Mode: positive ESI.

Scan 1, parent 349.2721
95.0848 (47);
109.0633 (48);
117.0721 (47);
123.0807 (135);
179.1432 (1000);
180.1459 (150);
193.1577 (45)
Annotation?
C22H37O3+; most likely C22H36O3 as [M+H]+. No structure assigned. Elutes at 7.0 min.
Peak assignments: 95.0848: C7H11+; 109.0633: C7H9O+; 123.0807: C8H11O+; 179.1432: C12H19O+; 193.1577: C13H21O+
Candidates for C22H36O3 [M+H]+, with the chance of each: 12,15-Epoxy-13,14-dimethyleicosa-10,12,14-trienoic acid, CCCCCc1oc(C=CCCCCCCCCC(=O)O)c(C)c1C (50%); 10-(4-octylfuran-3-yl)dec-8-enoic acid, CCCCCCCCc1cocc1CC=CCCCCCCC(=O)O (4%); other (46%)

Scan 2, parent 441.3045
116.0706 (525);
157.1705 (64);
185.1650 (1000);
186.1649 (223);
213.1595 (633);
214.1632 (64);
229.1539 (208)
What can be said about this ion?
C22H41N4O5+; most likely C22H40N4O5 as [M+H]+. No structure assigned. Elutes at 3.5 min.
Peak assignments: 116.0706: C5H10NO2+; 157.1705: C9H21N2+; 185.1650: C10H21N2O+; 213.1595: C11H21N2O2+; 229.1539: C11H21N2O3+

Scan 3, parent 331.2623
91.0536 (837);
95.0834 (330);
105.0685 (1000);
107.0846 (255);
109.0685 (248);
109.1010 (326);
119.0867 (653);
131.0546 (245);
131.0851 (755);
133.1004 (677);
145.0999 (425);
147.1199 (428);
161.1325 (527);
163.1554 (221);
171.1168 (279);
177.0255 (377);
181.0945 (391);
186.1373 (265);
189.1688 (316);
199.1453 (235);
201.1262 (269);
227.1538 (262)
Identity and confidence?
Ion formula C22H35O2+; adduct and structure open. Elutes at 7.1 min.
Peak assignments: 91.0536: C7H7+; 105.0685: C8H9+; 107.0846: C8H11+; 109.1010: C8H13+; 119.0867: C9H11+; 131.0851: C10H11+; 133.1004: C10H13+; 145.0999: C11H13+; 161.1325: C12H17+; 171.1168: C13H15+; 201.1262: C14H17O+

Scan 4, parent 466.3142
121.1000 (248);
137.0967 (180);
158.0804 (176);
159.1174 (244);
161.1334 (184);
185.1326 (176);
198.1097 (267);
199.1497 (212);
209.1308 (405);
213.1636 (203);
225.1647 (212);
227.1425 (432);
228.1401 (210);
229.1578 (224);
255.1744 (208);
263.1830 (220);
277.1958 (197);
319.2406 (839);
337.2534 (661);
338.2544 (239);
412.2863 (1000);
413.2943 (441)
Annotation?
[M+H]+ of C26H43NO6: glycocholic acid, CC(CCC(=O)NCC(=O)O)C1CCC2C3C(O)CC4CC(O)CCC4(C)C3CC(O)C12C, or an isomer much like it. Likely class: Steroids and steroid derivatives. Elutes at 4.7 min.
Peak assignments: 121.1000: C9H13+; 137.0967: C9H13O+; 158.0804: C7H12NO3+; 159.1174: C12H15+; 161.1334: C12H17+; 185.1326: C14H17+; 199.1497: C15H19+; 209.1308: C16H17+; 213.1636: C16H21+; 225.1647: C17H21+; 227.1425: C16H19O+; 228.1401: C15H18NO+; 229.1578: C16H21O+; 255.1744: C18H23O+; 263.1830: C13H27O5+; 319.2406: C24H31+; 337.2534: C24H33O+; 412.2863: C26H38NO3+
Candidates for C26H43NO6 [M+H]+, with the chance of each: glycocholic acid, CC(CCC(=O)NCC(=O)O)C1CCC2C3C(O)CC4CC(O)CCC4(C)C3CC(O)C12C (45%); CC(CCC(=O)NCC(=O)O)C1CCC2C3(O)CCC4CC(O)CCC4(C)C3CC(O)C12C (10%); glycohyocholic acid, CC(CCC(=O)NCC(=O)O)C1CCC2C3C(O)C(O)C4CC(O)CCC4(C)C3CCC12C (5%); other (40%)

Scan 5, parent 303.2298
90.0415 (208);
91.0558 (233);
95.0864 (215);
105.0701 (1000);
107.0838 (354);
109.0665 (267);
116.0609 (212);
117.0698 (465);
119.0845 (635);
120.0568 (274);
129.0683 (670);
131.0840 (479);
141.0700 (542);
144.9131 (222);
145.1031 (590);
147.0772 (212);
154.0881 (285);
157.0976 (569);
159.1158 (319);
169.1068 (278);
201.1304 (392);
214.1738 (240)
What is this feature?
Ion formula C20H31O2+; adduct and structure open. Elutes at 6.7 min.
Peak assignments: 91.0558: C7H7+; 95.0864: C7H11+; 105.0701: C8H9+; 107.0838: C8H11+; 109.0665: C7H9O+; 117.0698: C9H9+; 119.0845: C9H11+; 129.0683: C10H9+; 131.0840: C10H11+; 141.0700: C11H9+; 159.1158: C12H15+
Candidates for C20H30O2 [M+H]+, with the chance of each: Oxendolone, CCC1CC2C3CCC4=CC(=O)CCC4C3CCC2(C)C1O (6%); Norethandrolone, CCC1(O)CCC2C3CCC4=CC(=O)CCC4C3CCC21C (4%); CC1CCC2C3CCC4CC(=O)C=CC4(C)C3C(O)CC12C (3%); other (87%)

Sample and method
Source: Acropora yongei
MS platform: maXis
Extract: 70% methanol
Material: coral tissue extract
Method: C18 UPLC, positive ESI, maXis Q-TOF
Dataset: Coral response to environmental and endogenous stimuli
